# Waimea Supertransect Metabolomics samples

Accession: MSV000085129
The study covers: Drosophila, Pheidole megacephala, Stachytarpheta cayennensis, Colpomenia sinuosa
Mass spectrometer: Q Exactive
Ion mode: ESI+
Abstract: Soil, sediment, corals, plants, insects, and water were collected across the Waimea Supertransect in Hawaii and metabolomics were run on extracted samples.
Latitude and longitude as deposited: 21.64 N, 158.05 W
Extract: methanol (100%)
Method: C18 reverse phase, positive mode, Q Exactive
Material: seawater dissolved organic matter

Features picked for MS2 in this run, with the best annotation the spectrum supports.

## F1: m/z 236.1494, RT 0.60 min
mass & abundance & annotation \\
75.045 & 13 & C3H7O2+ (C7H15NO3 lost) \\
87.045 & 14 & C4H7O2+ (C6H15NO3 lost) \\
88.076 & 49 & C4H10NO+ (C6H12O4 lost) \\
95.050 & 44 & C6H7O+ (C4H15NO4 lost) \\
100.113 & 32 & C6H14N+ (C4H8O5 lost) \\
111.044 & 32 & C6H7O2+ (C4H15NO3 lost) \\
123.044 & 18 & C7H7O2+ (C3H15NO3 lost) \\
141.055 & 19 & C7H9O3+ (C3H13NO2 lost) \\
144.102 & 49 & C7H14NO2+ (C3H8O3 lost) \\
156.102 & 46 & C8H14NO2+ (C2H8O3 lost) \\
168.103 & 28 & C9H14NO2+ (CH8O3 lost) \\
186.113 & 111 & C9H16NO3+ (CH6O2 lost) \\
204.123 & 284 & C9H18NO4+ (CH4O lost) \\
236.150 & 1000 & precursor \\
-> Likely formula C10H21NO5 ([M+H]+, ion C10H22NO5+).

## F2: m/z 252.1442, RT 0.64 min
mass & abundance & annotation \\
83.050 & 53 & C5H7O+ (C5H15NO5 lost) \\
88.076 & 220 & C4H10NO+ (C6H12O5 lost) \\
104.108 & 48 & C5H14NO+ (C5H8O5 lost) \\
111.044 & 132 & C6H7O2+ (C4H15NO4 lost) \\
127.039 & 88 & C6H7O3+ (C4H15NO3 lost) \\
136.062 & 35 & C4H10NO4+ (C6H12O2 lost) \\
139.039 & 52 & C7H7O3+ (C3H15NO3 lost) \\
141.055 & 36 & C7H9O3+ (C3H13NO3 lost) \\
160.097 & 51 & C7H14NO3+ (C3H8O3 lost) \\
172.097 & 334 & C8H14NO3+ (C2H8O3 lost) \\
184.097 & 179 & C9H14NO3+ (CH8O3 lost) \\
202.108 & 564 & C9H16NO4+ (CH6O2 lost) \\
220.118 & 415 & C9H18NO5+ (CH4O lost) \\
252.145 & 1000 & precursor \\
-> The ion is C10H22NO6+.

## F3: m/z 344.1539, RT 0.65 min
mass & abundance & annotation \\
85.029 & 1000 & C4H5O2+ \\
87.045 & 146 & C4H7O2+ \\
91.040 & 343 & C3H7O3+ \\
97.029 & 688 & C5H5O2+ \\
99.045 & 94 & C5H7O2+ \\
103.040 & 89 & C4H7O3+ \\
115.039 & 645 & C5H7O3+ \\
127.039 & 482 & C6H7O3+ \\
133.050 & 755 & C5H9O4+ \\
145.050 & 795 & C6H9O4+ (C6H17NO6 lost) \\
163.060 & 631 & C6H11O5+ (C6H15NO5 lost) \\
241.070 & 123 &  \\
259.082 & 96 & C11H15O7+ (CH11NO3 lost) \\
295.103 & 132 & C11H19O9+ (CH7NO lost) \\
-> Likely formula C12H22O10 ([M+NH4]+, ion C12H26NO10+). Likely class: Organooxygen compounds.

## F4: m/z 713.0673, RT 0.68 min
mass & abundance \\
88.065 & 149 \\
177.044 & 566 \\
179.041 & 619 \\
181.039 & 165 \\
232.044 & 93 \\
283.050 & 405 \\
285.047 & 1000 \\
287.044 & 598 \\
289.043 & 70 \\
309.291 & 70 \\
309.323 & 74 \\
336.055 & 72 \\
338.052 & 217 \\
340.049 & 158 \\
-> No annotation.

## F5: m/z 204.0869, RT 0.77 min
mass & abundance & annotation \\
84.045 & 194 & C4H6NO+ (C4H8O4 lost) \\
96.045 & 131 & C5H6NO+ (C3H8O4 lost) \\
97.029 & 61 & C5H5O2+ (C3H9NO3 lost) \\
98.061 & 134 & C5H8NO+ (C3H6O4 lost) \\
109.029 & 49 & C6H5O2+ (C2H9NO3 lost) \\
126.055 & 440 & C6H8NO2+ (C2H6O3 lost) \\
127.039 & 36 &  \\
128.951 & 56 &  \\
138.055 & 1000 & C7H8NO2+ (CH6O3 lost) \\
144.066 & 397 & C6H10NO3+ (C2H4O2 lost) \\
144.958 & 65 &  \\
168.066 & 114 & C8H10NO3+ (2 H2O lost) \\
186.076 & 76 & C8H12NO4+ (H2O lost) \\
204.086 & 49 & precursor \\
-> The ion is C8H14NO5+. Possibly formed in the source.

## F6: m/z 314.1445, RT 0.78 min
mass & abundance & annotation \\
85.029 & 151 & C4H5O2+ \\
87.045 & 50 & C4H7O2+ \\
97.029 & 1000 & C5H5O2+ \\
103.039 & 38 &  \\
115.039 & 625 & C5H7O3+ (C6H17NO6 lost) \\
133.050 & 235 & C5H9O4+ (C6H15NO5 lost) \\
136.062 & 185 &  \\
157.050 & 29 &  \\
165.076 & 34 &  \\
211.060 & 214 & C10H11O5+ (CH13NO4 lost) \\
229.071 & 180 & C10H13O6+ (CH11NO3 lost) \\
230.187 & 34 &  \\
247.082 & 41 & C10H15O7+ (CH9NO2 lost) \\
265.092 & 58 & C10H17O8+ (CH7NO lost) \\
-> Likely formula C11H20O9 ([M+NH4]+, ion C11H24NO9+).

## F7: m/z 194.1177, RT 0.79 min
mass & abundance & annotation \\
85.029 & 12 &  \\
97.065 & 10 &  \\
107.050 & 36 & C7H7O+ (C4H9NO lost) \\
127.039 & 14 &  \\
130.086 & 8 &  \\
135.044 & 608 & C8H7O2+ (C3H9N lost) \\
170.973 & 11 &  \\
176.057 & 21 &  \\
176.070 & 12 &  \\
176.106 & 10 &  \\
194.118 & 1000 & precursor \\
-> The ion is C11H16NO2+.

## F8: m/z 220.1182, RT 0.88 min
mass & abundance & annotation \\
83.050 & 329 & C5H7O+ (C4H11NO4 lost) \\
84.045 & 83 & C4H6NO+ (C5H12O4 lost) \\
85.029 & 1000 & C4H5O2+ (C5H13NO3 lost) \\
86.061 & 106 & C4H8NO+ (C5H10O4 lost) \\
88.076 & 82 & C4H10NO+ (C5H8O4 lost) \\
110.061 & 154 & C6H8NO+ (C3H10O4 lost) \\
111.045 & 919 & C6H7O2+ (C3H11NO3 lost) \\
126.055 & 131 & C6H8NO2+ (C3H10O3 lost) \\
128.071 & 791 & C6H10NO2+ (C3H8O3 lost) \\
129.055 & 363 & C6H9O3+ (C3H9NO2 lost) \\
132.102 & 118 & C6H14NO2+ (C3H4O3 lost) \\
146.081 & 261 & C6H12NO3+ (C3H6O2 lost) \\
170.081 & 612 & C8H12NO3+ (CH6O2 lost) \\
188.092 & 475 & C8H14NO4+ (CH4O lost) \\
-> Likely formula C9H17NO5 ([M+H]+, ion C9H18NO5+).

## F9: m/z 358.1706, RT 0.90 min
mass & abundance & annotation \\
75.045 & 953 & C3H7O2+ \\
83.050 & 211 & C5H7O+ \\
85.029 & 1000 & C4H5O2+ \\
87.045 & 109 & C4H7O2+ \\
91.040 & 129 & C3H7O3+ \\
97.029 & 297 & C5H5O2+ \\
101.060 & 125 & C5H9O2+ \\
111.044 & 209 & C6H7O2+ \\
127.039 & 362 & C6H7O3+ \\
129.055 & 288 & C6H9O3+ \\
145.050 & 461 & C6H9O4+ \\
147.065 & 197 & C6H11O4+ \\
163.060 & 210 & C6H11O5+ (C7H17NO5 lost) \\
358.170 & 477 & precursor \\
-> Likely formula C13H24O10 ([M+NH4]+, ion C13H28NO10+). Likely class: Organooxygen compounds.

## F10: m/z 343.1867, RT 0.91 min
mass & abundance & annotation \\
102.056 & 58 & C4H8NO2+ \\
110.097 & 325 & C7H12N+ \\
166.086 & 22 &  \\
188.107 & 117 & C12H14NO+ (C4H13NO5 lost) \\
190.087 & 67 &  \\
208.098 & 29 &  \\
234.113 & 100 & C13H16NO3+ (C3H11NO3 lost) \\
252.123 & 321 & C13H18NO4+ (C3H9NO2 lost) \\
261.161 & 35 &  \\
279.171 & 155 & C15H23N2O3+ (CH2O2 + H2O lost) \\
297.181 & 281 & C15H25N2O4+ (CH2O2 lost) \\
309.313 & 25 &  \\
325.176 & 1000 & C16H25N2O5+ (H2O lost) \\
343.187 & 210 & precursor \\
-> Best ion formula, uncertain: C16H27N2O6+.

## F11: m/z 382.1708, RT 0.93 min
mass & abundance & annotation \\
83.050 & 49 & C5H7O+ \\
84.045 & 73 & C4H6NO+ \\
96.045 & 91 & C5H6NO+ \\
98.061 & 79 & C5H8NO+ \\
111.045 & 41 & C6H7O2+ \\
126.055 & 330 & C6H8NO2+ \\
138.055 & 1000 & C7H8NO2+ \\
144.066 & 387 & C6H10NO3+ \\
168.066 & 248 & C8H10NO3+ \\
186.076 & 363 & C8H12NO4+ (C7H16O6 lost) \\
204.087 & 413 & C8H14NO5+ (C7H14O5 lost) \\
210.077 & 45 & C10H12NO4+ (C5H16O6 lost) \\
270.098 & 51 & C12H16NO6+ (C3H12O4 lost) \\
332.135 & 48 & C14H22NO8+ (CH6O2 lost) \\
-> Likely formula C15H27NO10 ([M+H]+, ion C15H28NO10+). Likely class: Organooxygen compounds.

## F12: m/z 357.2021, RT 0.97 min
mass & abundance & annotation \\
110.097 & 362 & C7H12N+ \\
112.112 & 17 &  \\
116.071 & 94 & C5H10NO2+ \\
172.134 & 29 &  \\
180.103 & 17 &  \\
188.109 & 14 &  \\
190.087 & 24 &  \\
234.112 & 16 &  \\
252.123 & 38 &  \\
261.161 & 38 &  \\
279.171 & 228 & C15H23N2O3+ (C2H6O3 lost) \\
297.181 & 19 &  \\
339.192 & 1000 & C17H27N2O5+ (H2O lost) \\
357.204 & 150 & precursor \\
-> C17H29N2O6+ fits the precursor and fragments; [M+H]+ of C17H28N2O6. Structure not assigned.

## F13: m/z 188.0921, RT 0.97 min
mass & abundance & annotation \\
83.050 & 355 & C5H7O+ (C3H7NO3 lost) \\
84.045 & 1000 & C4H6NO+ (C4H8O3 lost) \\
85.029 & 191 & C4H5O2+ (C4H9NO2 lost) \\
86.061 & 113 & C4H8NO+ (C4H6O3 lost) \\
96.045 & 95 & C5H6NO+ (C3H8O3 lost) \\
110.061 & 178 & C6H8NO+ (C2H6O3 lost) \\
111.044 & 396 & C6H7O2+ (C2H7NO2 lost) \\
126.055 & 319 & C6H8NO2+ (C2H6O2 lost) \\
128.071 & 416 & C6H10NO2+ (C2H4O2 lost) \\
129.055 & 82 & C6H9O3+ (C2H5NO lost) \\
146.081 & 93 & C6H12NO3+ (C2H2O lost) \\
152.071 & 67 & C8H10NO2+ (2 H2O lost) \\
170.081 & 254 & C8H12NO3+ (H2O lost) \\
188.092 & 205 & precursor \\
-> The ion is C8H14NO4+.

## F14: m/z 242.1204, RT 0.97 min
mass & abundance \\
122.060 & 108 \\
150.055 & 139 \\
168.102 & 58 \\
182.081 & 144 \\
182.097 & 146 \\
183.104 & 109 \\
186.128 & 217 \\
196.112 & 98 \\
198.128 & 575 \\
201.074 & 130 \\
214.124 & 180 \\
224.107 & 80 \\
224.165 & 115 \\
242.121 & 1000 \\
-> Not annotated.

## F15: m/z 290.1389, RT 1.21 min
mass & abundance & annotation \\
141.070 & 208 & C11H9+ (C5H11NO4 lost) \\
154.078 & 28 & C12H10+• \\
155.086 & 64 & C12H11+ (C4H9NO4 lost) \\
167.086 & 157 & C13H11+ (C3H9NO4 lost) \\
169.101 & 51 & C13H13+ (C3H7NO4 lost) \\
170.097 & 31 & C12H12N+ (C4H8O4 lost) \\
171.081 & 31 & C12H11O+ (C4H9NO3 lost) \\
182.097 & 69 & C13H12N+ (C3H8O4 lost) \\
196.112 & 36 & C14H14N+ (C2H6O4 lost) \\
198.092 & 53 & C13H12NO+ (C3H8O3 lost) \\
212.107 & 28 & C14H14NO+ (C2H6O3 lost) \\
213.091 & 33 & C14H13O2+ (C2H7NO2 lost) \\
258.112 & 68 & C15H16NO3+ (CH4O lost) \\
290.139 & 1000 & precursor \\
-> The ion is C16H20NO4+.

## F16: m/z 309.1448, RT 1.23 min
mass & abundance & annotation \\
179.084 & 17 &  \\
207.113 & 96 & C11H15N2O2+ (C4H6O3 lost) \\
219.114 & 18 & C12H15N2O2+ (C3H6O3 lost) \\
221.092 & 16 & C11H13N2O3+ (C4H8O2 lost) \\
237.123 & 107 & C12H17N2O3+ (C3H4O2 lost) \\
247.111 & 21 &  \\
248.115 & 64 &  \\
249.124 & 59 & C13H17N2O3+ (C2H4O2 lost) \\
263.137 & 13 &  \\
273.123 & 23 & C15H17N2O3+ (2 H2O lost) \\
279.145 & 34 &  \\
291.102 & 18 &  \\
291.134 & 255 & C15H19N2O4+ (H2O lost) \\
309.145 & 1000 & precursor \\
-> Best ion formula, uncertain: C15H21N2O5+.

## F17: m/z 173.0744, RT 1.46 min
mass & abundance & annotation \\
90.948 & 11 &  \\
100.076 & 21 &  \\
117.012 & 238 & C3H5N2OS+ (C4H8 lost) \\
122.020 & 9 &  \\
145.043 & 708 & C5H9N2OS+ (C2H4 lost) \\
149.962 & 14 &  \\
150.014 & 14 &  \\
173.075 & 1000 & precursor \\
-> Likely formula C7H12N2OS ([M+H]+, ion C7H13N2OS+).
Candidates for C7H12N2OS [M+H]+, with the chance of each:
- 0.13 3-ethyl-2-ethylimino-1,3-thiazolidin-4-one, CCN=C1SCC(=O)N1CC
- 0.09 1,3-diethyl-2-sulfanylideneimidazolidin-4-one, CCN1CC(=O)N(CC)C1=S
- 0.78 none of these

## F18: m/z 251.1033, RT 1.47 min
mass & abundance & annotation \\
86.097 & 14 &  \\
88.040 & 223 & C3H6NO2+ (C9H9NO2 lost) \\
138.054 & 11 &  \\
146.060 & 1000 & C9H8NO+ (C3H7NO3 lost) \\
173.071 & 12 &  \\
188.070 & 10 &  \\
205.097 & 22 &  \\
215.082 & 51 & C12H11N2O2+ (2 H2O lost) \\
232.928 & 19 &  \\
233.093 & 69 & C12H13N2O3+ (H2O lost) \\
251.104 & 150 & precursor \\
-> Likely formula C12H14N2O4 ([M+H]+, ion C12H15N2O4+).
Candidates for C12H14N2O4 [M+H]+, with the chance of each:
- 0.10 COC(=O)C(N)CC1(O)C(=O)Nc2ccccc21 (in silico)
- 0.90 none of these

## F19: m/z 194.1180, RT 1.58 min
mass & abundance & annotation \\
91.055 & 598 & C7H7+ (C4H9NO2 lost) \\
102.055 & 73 & C4H8NO2+ (C7H8 lost) \\
107.050 & 43 & C7H7O+ (C4H9NO lost) \\
134.096 & 8 &  \\
135.044 & 511 & C8H7O2+ (C3H9N lost) \\
141.971 & 8 &  \\
149.061 & 8 &  \\
150.102 & 7 &  \\
151.082 & 18 &  \\
162.056 & 7 &  \\
162.091 & 10 &  \\
170.973 & 11 &  \\
176.070 & 11 &  \\
194.118 & 1000 & precursor \\
-> The ion is C11H16NO2+.

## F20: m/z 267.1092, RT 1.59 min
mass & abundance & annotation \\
99.045 & 65 & C5H7O2+ (C6H8N4O2 lost) \\
117.055 & 100 & C5H9O3+ (C6H6N4O lost) \\
134.035 & 28 &  \\
136.076 & 15 &  \\
151.062 & 1000 & C6H7N4O+ (C5H8O3 lost) \\
177.077 & 48 & C8H9N4O+ (C3H6O3 lost) \\
249.051 & 11 &  \\
249.125 & 15 &  \\
267.109 & 345 & precursor \\
-> Likely formula C11H14N4O4 ([M+H]+, ion C11H15N4O4+).
Candidates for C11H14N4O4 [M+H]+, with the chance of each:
- 0.23 Nc1nc2c(ccn2C2CC(O)C(CO)O2)c(=O)[nH]1
- 0.77 none of these

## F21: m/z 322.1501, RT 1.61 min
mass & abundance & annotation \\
81.034 & 10 &  \\
84.045 & 40 &  \\
96.045 & 46 & C5H6NO+ \\
97.029 & 11 &  \\
98.061 & 58 & C5H8NO+ \\
109.029 & 29 &  \\
126.055 & 171 & C6H8NO2+ (C7H16O6 lost) \\
127.039 & 12 &  \\
138.055 & 1000 & C7H8NO2+ (C6H16O6 lost) \\
144.066 & 185 & C6H10NO3+ (C7H14O5 lost) \\
168.066 & 183 & C8H10NO3+ (C5H14O5 lost) \\
186.076 & 163 & C8H12NO4+ (C5H12O4 lost) \\
290.124 & 59 & C12H20NO7+ (CH4O lost) \\
-> Likely formula C13H23NO8 ([M+H]+, ion C13H24NO8+).
Candidates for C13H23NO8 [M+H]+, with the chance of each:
- 0.30 COC(=O)C(C)OC1C(O)C(CO)OC(OC)C1NC(C)=O
- 0.03 CC(=O)NC1C(OCCCCC(=O)O)OC(CO)C(O)C1O
- 0.67 none of these

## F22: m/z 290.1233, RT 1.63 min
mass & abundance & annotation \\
84.045 & 55 & C4H6NO+ \\
96.045 & 68 & C5H6NO+ (C7H14O6 lost) \\
97.029 & 25 &  \\
98.061 & 51 & C5H8NO+ (C7H12O6 lost) \\
109.029 & 34 &  \\
126.056 & 162 & C6H8NO2+ (C6H12O5 lost) \\
127.040 & 15 &  \\
138.055 & 1000 & C7H8NO2+ (C5H12O5 lost) \\
144.066 & 205 & C6H10NO3+ (C6H10O4 lost) \\
168.066 & 122 & C8H10NO3+ (C4H10O4 lost) \\
186.077 & 49 & C8H12NO4+ (C4H8O3 lost) \\
209.047 & 14 &  \\
255.049 & 16 &  \\
255.088 & 25 &  \\
-> The ion is C12H20NO7+. Likely class: Organooxygen compounds.

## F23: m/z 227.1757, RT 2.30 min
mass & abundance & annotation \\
79.055 & 22 & C6H7+ (C6H16N2O2 lost) \\
96.081 & 225 & C6H10N+ (C6H13NO2 lost) \\
97.065 & 7 &  \\
113.108 & 41 & C6H13N2+ (C6H10O2 lost) \\
114.092 & 146 & C6H12NO+ (C6H11NO lost) \\
115.076 & 10 & C6H11O2+ (C6H12N2 lost) \\
209.165 & 227 & C12H21N2O+ (H2O lost) \\
227.176 & 1000 & precursor \\
-> The ion is C12H23N2O2+.

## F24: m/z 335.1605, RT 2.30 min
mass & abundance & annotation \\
84.081 & 25 &  \\
108.081 & 83 & C7H10N+ \\
114.055 & 34 & C5H8NO2+ \\
214.090 & 116 &  \\
229.134 & 89 & C14H17N2O+ (C3H6O4 lost) \\
232.101 & 100 & C16H12N2+• \\
257.128 & 160 & C15H17N2O2+ (C2H6O3 lost) \\
260.095 & 59 &  \\
285.124 & 193 & C16H17N2O3+ (CH6O2 lost) \\
289.154 & 81 &  \\
303.134 & 42 & C16H19N2O4+ (CH4O lost) \\
317.115 & 39 &  \\
317.150 & 732 & C17H21N2O4+ (H2O lost) \\
335.160 & 1000 & precursor \\
-> Likely formula C17H22N2O5 ([M+H]+, ion C17H23N2O5+).

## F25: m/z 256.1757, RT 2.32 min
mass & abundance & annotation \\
87.045 & 13 &  \\
89.060 & 1000 & C4H9O2+ (C6H17NO4 lost) \\
107.071 & 14 &  \\
133.086 & 679 & C6H13O3+ (C4H13NO3 lost) \\
151.097 & 61 & C6H15O4+ (C4H11NO2 lost) \\
156.102 & 12 &  \\
177.112 & 80 & C8H17O4+ (C2H9NO2 lost) \\
195.123 & 53 & C8H19O5+ (C2H7NO lost) \\
210.149 & 10 &  \\
239.149 & 680 & C10H23O6+ (NH3 lost) \\
-> pentaethylene glycol, OCCOCCOCCOCCOCCO; C10H22O6, [M+NH4]+. No standard was run. Likely class: Organooxygen compounds.
Candidates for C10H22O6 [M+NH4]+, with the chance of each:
- 0.91 pentaethylene glycol, OCCOCCOCCOCCOCCO
- 0.09 none of these

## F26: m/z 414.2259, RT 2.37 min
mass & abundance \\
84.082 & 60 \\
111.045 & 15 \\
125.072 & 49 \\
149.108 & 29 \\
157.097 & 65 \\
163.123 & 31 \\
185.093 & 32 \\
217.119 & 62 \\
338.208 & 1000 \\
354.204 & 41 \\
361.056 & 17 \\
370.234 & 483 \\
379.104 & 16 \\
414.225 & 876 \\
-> Not annotated.

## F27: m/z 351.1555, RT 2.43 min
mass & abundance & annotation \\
189.103 & 22 &  \\
227.118 & 25 &  \\
241.097 & 22 &  \\
242.105 & 70 &  \\
255.114 & 24 &  \\
260.116 & 76 &  \\
273.124 & 44 & C15H17N2O3+ (C2H6O3 lost) \\
301.118 & 229 & C16H17N2O4+ (CH6O2 lost) \\
305.152 & 24 &  \\
319.129 & 973 & C16H19N2O5+ (CH4O lost) \\
333.064 & 25 &  \\
333.106 & 41 &  \\
333.145 & 124 & C17H21N2O5+ (H2O lost) \\
351.155 & 1000 & precursor \\
-> Likely formula C17H22N2O6 ([M+H]+, ion C17H23N2O6+).

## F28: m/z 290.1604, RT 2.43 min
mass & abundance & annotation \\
84.045 & 42 & C4H6NO+ \\
84.082 & 65 & C5H10N+ \\
96.045 & 54 & C5H6NO+ (C8H18O5 lost) \\
98.061 & 64 & C5H8NO+ (C8H16O5 lost) \\
102.055 & 28 &  \\
126.055 & 159 & C6H8NO2+ (C7H16O4 lost) \\
138.055 & 1000 & C7H8NO2+ (C6H16O4 lost) \\
144.066 & 192 & C6H10NO3+ (C7H14O3 lost) \\
168.066 & 127 &  \\
186.076 & 97 & C8H12NO4+ (C5H12O2 lost) \\
240.123 & 52 & C12H18NO4+ (CH6O2 lost) \\
244.154 & 40 &  \\
258.134 & 50 & C12H20NO5+ (CH4O lost) \\
290.161 & 369 & precursor \\
-> Likely formula C13H23NO6 ([M+H]+, ion C13H24NO6+).
Candidates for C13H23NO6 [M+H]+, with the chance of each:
- 0.30 CC(=O)NC1C(OC2CCCC2)OC(CO)C(O)C1O
- 0.18 C=CCCCOC1OC(CO)C(O)C(O)C1NC(C)=O
- 0.05 CCOC1OC2COC(C)(C)OC2C(O)C1NC(C)=O
- 0.47 none of these

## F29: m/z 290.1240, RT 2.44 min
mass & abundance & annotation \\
81.034 & 19 &  \\
84.045 & 45 & C4H6NO+ \\
84.081 & 34 &  \\
96.045 & 70 & C5H6NO+ (C7H14O6 lost) \\
98.061 & 64 & C5H8NO+ (C7H12O6 lost) \\
109.029 & 25 &  \\
126.055 & 166 & C6H8NO2+ (C6H12O5 lost) \\
138.055 & 1000 & C7H8NO2+ (C5H12O5 lost) \\
144.066 & 183 & C6H10NO3+ (C6H10O4 lost) \\
168.066 & 135 & C8H10NO3+ (C4H10O4 lost) \\
186.076 & 90 & C8H12NO4+ (C4H8O3 lost) \\
240.122 & 22 &  \\
244.154 & 36 &  \\
258.135 & 25 &  \\
-> The ion is C12H20NO7+. Likely class: Organooxygen compounds.

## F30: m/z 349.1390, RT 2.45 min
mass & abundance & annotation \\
202.225 & 21 &  \\
208.168 & 22 &  \\
215.082 & 24 &  \\
227.121 & 23 &  \\
228.089 & 47 &  \\
229.097 & 128 & C13H13N2O2+ (C4H8O4 lost) \\
257.092 & 448 & C14H13N2O3+ (C3H8O3 lost) \\
288.111 & 27 &  \\
289.119 & 80 & C15H17N2O4+ (C2H4O2 lost) \\
317.114 & 1000 & C16H17N2O5+ (CH4O lost) \\
331.092 & 36 &  \\
331.129 & 76 & C17H19N2O5+ (H2O lost) \\
331.161 & 29 &  \\
349.141 & 804 & precursor \\
-> Likely formula C17H20N2O6 ([M+H]+, ion C17H21N2O6+).
